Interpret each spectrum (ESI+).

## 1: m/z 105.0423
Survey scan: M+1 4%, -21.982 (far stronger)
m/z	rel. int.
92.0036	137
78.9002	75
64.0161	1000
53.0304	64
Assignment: The ion is C4H6N2Na+. This ion alone may not settle the call. Confidence 0.91. tR 23.8 min. Collision energy 53.
Fragment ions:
64.0161 C2H3NNa+ loss of C2H3N

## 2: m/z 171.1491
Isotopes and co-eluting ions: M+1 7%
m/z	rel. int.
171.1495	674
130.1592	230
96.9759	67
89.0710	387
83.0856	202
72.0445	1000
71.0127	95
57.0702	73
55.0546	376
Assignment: C9H19N2O+; most likely C9H18N2O as [M+H]+. No structure assigned. Confidence 0.93. tR 24.7 min. Collision energy 53.
Structure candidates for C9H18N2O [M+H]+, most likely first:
3-Cyclohexyl-1,1-dimethylurea, CN(C)C(=O)NC1CCCCC1 44%
other 56%
Fragment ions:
171.1495 precursor
89.0710 C3H9N2O+ loss of C6H10
83.0856 C6H11+ loss of C3H8N2O
72.0445 C3H6NO+ loss of C6H13N
57.0702 C4H9+
55.0546 C4H7+

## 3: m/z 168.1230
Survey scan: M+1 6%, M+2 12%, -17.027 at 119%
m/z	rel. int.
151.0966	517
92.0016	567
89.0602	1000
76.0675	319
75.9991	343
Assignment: The ion is C6H18NO4+. Confidence 0.95. tR 24.3 min. Collision energy 53.
Structure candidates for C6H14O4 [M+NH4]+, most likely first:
Triethylene glycol, OCCOCCOCCO 30%
other 70%
Fragment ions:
151.0966 C6H15O4+ loss of NH3
89.0602 C4H9O2+ loss of C2H9NO2

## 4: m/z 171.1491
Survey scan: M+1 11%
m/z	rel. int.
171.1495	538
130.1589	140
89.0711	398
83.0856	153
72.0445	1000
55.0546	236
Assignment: C9H19N2O+; most likely C9H18N2O as [M+H]+. No structure assigned. Confidence 0.98. tR 23.2 min. Collision energy 53.
Structure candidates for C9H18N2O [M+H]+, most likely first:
3-Cyclohexyl-1,1-dimethylurea, CN(C)C(=O)NC1CCCCC1 26%
other 74%
Fragment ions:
171.1495 precursor
89.0711 C3H9N2O+ loss of C6H10
83.0856 C6H11+ loss of C3H8N2O
72.0445 C3H6NO+ loss of C6H13N
55.0546 C4H7+

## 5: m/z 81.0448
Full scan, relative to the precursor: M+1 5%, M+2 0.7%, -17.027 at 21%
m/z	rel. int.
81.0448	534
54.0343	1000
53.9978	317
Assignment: C4H5N2+; most likely C4H4N2 as [M+H]+. No structure assigned. Confidence 0.90. tR 23.3 min. Collision energy 53.
Structure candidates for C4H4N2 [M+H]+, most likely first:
Pyrimidine, c1cncnc1 30%
Pyrazine, c1cnccn1 17%
Succinonitrile, N#CCCC#N 9%
Pyridazine, c1ccnnc1 8%
cyclobut-3-ene-1,2-diimine, N=c1ccc1=N 6%
other 30%
Fragment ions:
81.0448 precursor
54.0343 C3H4N+ loss of HCN

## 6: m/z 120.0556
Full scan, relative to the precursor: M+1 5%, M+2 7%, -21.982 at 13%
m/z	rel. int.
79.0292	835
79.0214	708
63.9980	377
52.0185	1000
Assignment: The ion is C6H6N3+. Confidence 0.98. tR 23.3 min. Collision energy 53.
Fragment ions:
79.0292 C4H3N2+ loss of C2H3N
52.0185 C3H2N+ loss of C3H4N2

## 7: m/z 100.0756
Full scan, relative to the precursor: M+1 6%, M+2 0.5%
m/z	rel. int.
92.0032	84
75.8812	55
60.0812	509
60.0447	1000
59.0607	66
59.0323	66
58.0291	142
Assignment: The ion is C5H10NO+. Confidence 1.00. tR 23.6 min. Collision energy 53.
Fragment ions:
60.0447 C2H6NO+ loss of C3H4
58.0291 C2H4NO+ loss of C3H6

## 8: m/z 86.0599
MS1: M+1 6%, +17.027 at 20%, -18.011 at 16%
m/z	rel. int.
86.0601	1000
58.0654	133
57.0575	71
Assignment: The ion is C4H8NO+. Confidence 0.99. tR 23.6 min. Collision energy 53.
Fragment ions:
86.0601 precursor
58.0654 C3H8N+ loss of CO

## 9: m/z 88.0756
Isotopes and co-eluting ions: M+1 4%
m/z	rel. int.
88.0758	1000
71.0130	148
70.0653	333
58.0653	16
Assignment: C4H10NO+; most likely C4H9NO as [M+H]+. No structure assigned. Confidence 0.93. tR 23.5 min. Collision energy 53.
Structure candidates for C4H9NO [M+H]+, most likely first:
2-(1-Aziridinyl)ethanol, OCCN1CC1 15%
pyrrolidin-3-ol, OC1CCNC1 6%
Morpholine, C1COCCN1 6%
3-aminobutan-2-one, CC(=O)C(C)N 4%
other 69%
Fragment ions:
88.0758 precursor
70.0653 C4H8N+ loss of H2O
58.0653 C3H8N+ loss of CH2O

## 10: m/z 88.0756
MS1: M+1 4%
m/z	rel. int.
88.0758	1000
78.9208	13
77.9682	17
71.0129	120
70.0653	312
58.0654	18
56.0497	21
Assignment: C4H10NO+; most likely C4H9NO as [M+H]+. No structure assigned. Confidence 0.92. tR 23.9 min. Collision energy 53.
Structure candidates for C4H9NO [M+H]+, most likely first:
2-(1-Aziridinyl)ethanol, OCCN1CC1 15%
pyrrolidin-3-ol, OC1CCNC1 6%
Morpholine, C1COCCN1 6%
3-aminobutan-2-one, CC(=O)C(C)N 4%
other 69%
Fragment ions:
88.0758 precursor
70.0653 C4H8N+ loss of H2O
58.0654 C3H8N+ loss of CH2O
56.0497 C3H6N+ loss of CH4O

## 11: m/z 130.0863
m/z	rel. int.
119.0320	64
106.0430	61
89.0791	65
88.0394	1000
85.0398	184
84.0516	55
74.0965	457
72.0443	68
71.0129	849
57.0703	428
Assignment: C6H12NO2+; most likely C6H11NO2 as [M+H]+. No structure assigned. Confidence 0.93. tR 24.2 min. Collision energy 53.
Structure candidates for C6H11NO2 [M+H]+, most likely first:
CC(C)NC(=O)C=CO (in silico) 9%
3-propoxyprop-2-enamide, CCCOC=CC(N)=O 3%
3-hydroxy-N-propylprop-2-enamide, CCCNC(=O)C=CO 3%
other 85%
Fragment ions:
88.0394 C3H6NO2+ loss of C3H6
74.0965 C4H12N+ loss of C2O2
72.0443 C3H6NO+ loss of C3H6O
71.0129 C3H3O2+ loss of C3H9N
57.0703 C4H9+ loss of C2H3NO2

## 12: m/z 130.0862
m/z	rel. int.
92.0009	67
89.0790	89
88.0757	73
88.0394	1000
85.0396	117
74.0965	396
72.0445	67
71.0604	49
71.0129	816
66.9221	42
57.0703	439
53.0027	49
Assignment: C6H12NO2+; most likely C6H11NO2 as [M+H]+. No structure assigned. Confidence 0.92. tR 23.8 min. Collision energy 53.
Structure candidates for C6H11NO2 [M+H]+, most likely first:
CC(C)NC(=O)C=CO (in silico) 9%
3-propoxyprop-2-enamide, CCCOC=CC(N)=O 3%
3-hydroxy-N-propylprop-2-enamide, CCCNC(=O)C=CO 3%
other 85%
Fragment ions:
88.0757 C4H10NO+ loss of C2H2O
88.0394 C3H6NO2+ loss of C3H6
74.0965 C4H12N+ loss of C2O2
72.0445 C3H6NO+ loss of C3H6O
71.0129 C3H3O2+ loss of C3H9N
57.0703 C4H9+ loss of C2H3NO2
53.0027 C3HO+ loss of C3H11NO

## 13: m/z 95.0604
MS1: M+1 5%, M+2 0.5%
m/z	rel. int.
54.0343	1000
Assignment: The ion is C5H7N2+. Confidence 1.00. tR 23.3 min. Collision energy 53.
Fragment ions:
54.0343 C3H4N+ loss of C2H3N

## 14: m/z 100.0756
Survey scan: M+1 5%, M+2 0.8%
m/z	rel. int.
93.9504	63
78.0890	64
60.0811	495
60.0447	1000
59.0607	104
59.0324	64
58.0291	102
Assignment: The ion is C5H10NO+. Confidence 1.00. tR 23.1 min. Collision energy 53.
Fragment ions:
60.0447 C2H6NO+ loss of C3H4
58.0291 C2H4NO+ loss of C3H6

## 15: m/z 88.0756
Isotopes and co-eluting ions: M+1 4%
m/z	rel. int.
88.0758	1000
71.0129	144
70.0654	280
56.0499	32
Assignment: C4H10NO+; most likely C4H9NO as [M+H]+. No structure assigned. Confidence 0.96. tR 23.1 min. Collision energy 53.
Structure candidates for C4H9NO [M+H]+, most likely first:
2-(1-Aziridinyl)ethanol, OCCN1CC1 29%
Morpholine, C1COCCN1 9%
N-butan-2-ylidenehydroxylamine, CCC(C)=NO 8%
butanal oxime, CCCC=NO 8%
other 46%
Fragment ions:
88.0758 precursor
70.0654 C4H8N+ loss of H2O
56.0499 C3H6N+ loss of CH4O

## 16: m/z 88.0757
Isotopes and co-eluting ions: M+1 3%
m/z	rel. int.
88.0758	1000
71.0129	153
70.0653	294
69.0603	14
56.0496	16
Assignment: C4H10NO+; most likely C4H9NO as [M+H]+. No structure assigned. Confidence 0.96. tR 24.6 min. Collision energy 53.
Structure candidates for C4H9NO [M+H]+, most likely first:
2-(1-Aziridinyl)ethanol, OCCN1CC1 29%
Morpholine, C1COCCN1 9%
N-butan-2-ylidenehydroxylamine, CCC(C)=NO 8%
butanal oxime, CCCC=NO 8%
other 46%
Fragment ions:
88.0758 precursor
70.0653 C4H8N+ loss of H2O
56.0496 C3H6N+ loss of CH4O

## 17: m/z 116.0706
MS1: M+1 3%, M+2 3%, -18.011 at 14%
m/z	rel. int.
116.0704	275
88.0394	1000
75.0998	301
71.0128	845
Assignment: C5H10NO2+; most likely C5H9NO2 as [M+H]+. No structure assigned. Confidence 0.91. tR 23.7 min. Collision energy 53.
Structure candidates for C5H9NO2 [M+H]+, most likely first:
3-ethoxyprop-2-enamide, CCOC=CC(N)=O 12%
other 88%
Fragment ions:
116.0704 precursor
88.0394 C3H6NO2+ loss of C2H4
71.0128 C3H3O2+ loss of C2H7N

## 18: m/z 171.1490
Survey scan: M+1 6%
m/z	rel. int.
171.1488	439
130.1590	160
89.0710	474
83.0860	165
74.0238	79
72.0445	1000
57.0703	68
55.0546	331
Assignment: C9H19N2O+; most likely C9H18N2O as [M+H]+. No structure assigned. Confidence 0.88. tR 23.6 min. Collision energy 53.
Structure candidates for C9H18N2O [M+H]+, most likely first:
3-Cyclohexyl-1,1-dimethylurea, CN(C)C(=O)NC1CCCCC1 27%
other 73%
Fragment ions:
171.1488 precursor
89.0710 C3H9N2O+ loss of C6H10
83.0860 C6H11+ loss of C3H8N2O
72.0445 C3H6NO+ loss of C6H13N
57.0703 C4H9+
55.0546 C4H7+

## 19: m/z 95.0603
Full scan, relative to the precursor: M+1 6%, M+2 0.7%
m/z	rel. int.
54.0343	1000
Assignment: The ion is C5H7N2+. Confidence 1.00. tR 24.8 min. Collision energy 53.
Fragment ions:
54.0343 C3H4N+ loss of C2H3N

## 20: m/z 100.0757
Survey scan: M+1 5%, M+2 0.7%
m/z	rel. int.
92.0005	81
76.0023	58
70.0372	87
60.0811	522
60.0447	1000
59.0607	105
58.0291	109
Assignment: The ion is C5H10NO+. Confidence 1.00. tR 24.0 min. Collision energy 53.
Fragment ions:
60.0447 C2H6NO+ loss of C3H4
58.0291 C2H4NO+ loss of C3H6

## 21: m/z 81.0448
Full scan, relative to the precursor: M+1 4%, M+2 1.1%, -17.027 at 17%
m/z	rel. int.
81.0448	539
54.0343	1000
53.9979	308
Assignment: The ion is C4H5N2+. Confidence 0.99. tR 24.1 min. Collision energy 53.
Structure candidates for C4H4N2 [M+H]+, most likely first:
Pyrimidine, c1cncnc1 8%
Pyrazine, c1cnccn1 8%
other 84%
Fragment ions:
81.0448 precursor
54.0343 C3H4N+ loss of HCN

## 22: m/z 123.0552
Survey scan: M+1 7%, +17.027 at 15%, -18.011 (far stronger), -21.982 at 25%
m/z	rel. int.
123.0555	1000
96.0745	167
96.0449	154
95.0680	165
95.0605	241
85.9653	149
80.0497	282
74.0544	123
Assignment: C6H7N2O+; most likely C6H6N2O as [M+H]+. No structure assigned. Confidence 0.96. tR 24.0 min. Collision energy 53.
Structure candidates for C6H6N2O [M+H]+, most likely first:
Isonicotinamide, NC(=O)c1ccncc1 37%
Nicotinamide, NC(=O)c1cccnc1 23%
2H-pyrrolo[1,2-e][1,2,5]oxadiazine, C1=Cn2cccc2ON1 5%
5-methyl-1,3-diazacyclohepta-4,6,7-trien-2-one, CC1=CNC(=O)N=C=C1 4%
4,5-dihydro-1H-pyrrolo[3,4-b]pyrrol-6-one, O=C1NCc2cc[nH]c21 4%
other 27%
Fragment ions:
123.0555 precursor
96.0449 C5H6NO+ loss of HCN
95.0605 C5H7N2+ loss of CO
80.0497 C5H6N+ loss of HNCO

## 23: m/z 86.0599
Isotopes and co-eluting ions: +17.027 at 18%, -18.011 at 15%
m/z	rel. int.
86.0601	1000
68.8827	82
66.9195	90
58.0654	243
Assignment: The ion is C4H8NO+. Confidence 0.90. tR 23.9 min. Collision energy 53.
Structure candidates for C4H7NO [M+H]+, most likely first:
1,3-dimethylaziridin-2-one, CC1C(=O)N1C 18%
3-ethylaziridin-2-one, CCC1NC1=O 5%
other 77%
Fragment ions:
86.0601 precursor
58.0654 C3H8N+ loss of CO

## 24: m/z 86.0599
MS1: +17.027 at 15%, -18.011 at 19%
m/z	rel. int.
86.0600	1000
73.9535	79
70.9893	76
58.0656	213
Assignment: The ion is C4H8NO+. Confidence 0.90. tR 23.1 min. Collision energy 53.
Structure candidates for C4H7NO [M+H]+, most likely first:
1,3-dimethylaziridin-2-one, CC1C(=O)N1C 18%
3-ethylaziridin-2-one, CCC1NC1=O 6%
3,3-dimethylaziridin-2-one, CC1(C)NC1=O 3%
other 73%
Fragment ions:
86.0600 precursor
58.0656 C3H8N+ loss of CO

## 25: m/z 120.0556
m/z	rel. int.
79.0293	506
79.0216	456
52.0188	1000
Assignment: The ion is C6H6N3+. Confidence 1.00. tR 24.6 min. Collision energy 53.
Fragment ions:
79.0293 C4H3N2+ loss of C2H3N
52.0188 C3H2N+ loss of C3H4N2

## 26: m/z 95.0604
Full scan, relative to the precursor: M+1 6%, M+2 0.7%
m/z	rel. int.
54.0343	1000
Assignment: The ion is C5H7N2+. Confidence 1.00. tR 24.1 min. Collision energy 53.
Fragment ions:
54.0343 C3H4N+ loss of C2H3N

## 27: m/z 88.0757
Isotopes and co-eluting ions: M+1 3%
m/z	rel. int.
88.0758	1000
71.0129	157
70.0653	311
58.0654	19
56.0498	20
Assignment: C4H10NO+; most likely C4H9NO as [M+H]+. No structure assigned. Confidence 0.93. tR 24.2 min. Collision energy 53.
Structure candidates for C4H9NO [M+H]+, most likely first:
2-(1-Aziridinyl)ethanol, OCCN1CC1 15%
pyrrolidin-3-ol, OC1CCNC1 6%
Morpholine, C1COCCN1 6%
3-aminobutan-2-one, CC(=O)C(C)N 4%
other 69%
Fragment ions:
88.0758 precursor
70.0653 C4H8N+ loss of H2O
58.0654 C3H8N+ loss of CH2O
56.0498 C3H6N+ loss of CH4O

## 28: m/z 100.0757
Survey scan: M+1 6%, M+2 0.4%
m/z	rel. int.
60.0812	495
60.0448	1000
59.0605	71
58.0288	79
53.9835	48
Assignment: The ion is C5H10NO+. Confidence 1.00. tR 24.5 min. Collision energy 53.
Fragment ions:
60.0448 C2H6NO+ loss of C3H4
58.0288 C2H4NO+ loss of C3H6

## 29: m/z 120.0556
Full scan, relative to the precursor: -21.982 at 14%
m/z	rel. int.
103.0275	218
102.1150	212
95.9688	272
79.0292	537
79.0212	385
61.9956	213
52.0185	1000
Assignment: The ion is C6H6N3+. This ion alone may not settle the call. Confidence 0.92. tR 23.8 min. Collision energy 53.
Fragment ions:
79.0292 C4H3N2+ loss of C2H3N
52.0185 C3H2N+ loss of C3H4N2

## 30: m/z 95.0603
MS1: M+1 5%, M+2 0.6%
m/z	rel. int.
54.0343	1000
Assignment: The ion is C5H7N2+. Confidence 1.00. tR 23.7 min. Collision energy 53.
Fragment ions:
54.0343 C3H4N+ loss of C2H3N

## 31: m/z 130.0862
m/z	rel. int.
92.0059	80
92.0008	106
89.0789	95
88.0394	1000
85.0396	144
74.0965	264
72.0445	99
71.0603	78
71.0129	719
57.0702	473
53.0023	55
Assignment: C6H12NO2+; most likely C6H11NO2 as [M+H]+. No structure assigned. Confidence 0.92. tR 23.4 min. Collision energy 53.
Structure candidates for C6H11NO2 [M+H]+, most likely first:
CC(C)NC(=O)C=CO (in silico) 9%
3-propoxyprop-2-enamide, CCCOC=CC(N)=O 3%
3-hydroxy-N-propylprop-2-enamide, CCCNC(=O)C=CO 3%
other 85%
Fragment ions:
88.0394 C3H6NO2+ loss of C3H6
74.0965 C4H12N+ loss of C2O2
72.0445 C3H6NO+ loss of C3H6O
71.0129 C3H3O2+ loss of C3H9N
57.0702 C4H9+ loss of C2H3NO2
53.0023 C3HO+ loss of C3H11NO

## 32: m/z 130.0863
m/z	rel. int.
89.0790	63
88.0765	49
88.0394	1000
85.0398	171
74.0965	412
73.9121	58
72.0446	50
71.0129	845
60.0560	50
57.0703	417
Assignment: C6H12NO2+; most likely C6H11NO2 as [M+H]+. No structure assigned. Confidence 0.93. tR 24.6 min. Collision energy 53.
Structure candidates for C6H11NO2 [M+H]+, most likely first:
CC(C)NC(=O)C=CO (in silico) 9%
3-propoxyprop-2-enamide, CCCOC=CC(N)=O 3%
3-hydroxy-N-propylprop-2-enamide, CCCNC(=O)C=CO 3%
other 85%
Fragment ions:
88.0765 C4H10NO+ loss of C2H2O
88.0394 C3H6NO2+ loss of C3H6
74.0965 C4H12N+ loss of C2O2
72.0446 C3H6NO+ loss of C3H6O
71.0129 C3H3O2+ loss of C3H9N
57.0703 C4H9+ loss of C2H3NO2

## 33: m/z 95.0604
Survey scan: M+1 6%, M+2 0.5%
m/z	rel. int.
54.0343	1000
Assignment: The ion is C5H7N2+. Confidence 1.00. tR 24.5 min. Collision energy 53.
Fragment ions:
54.0343 C3H4N+ loss of C2H3N

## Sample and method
Instrument: Thermo Q Exactive Orbitrap
Run type: blank
Project: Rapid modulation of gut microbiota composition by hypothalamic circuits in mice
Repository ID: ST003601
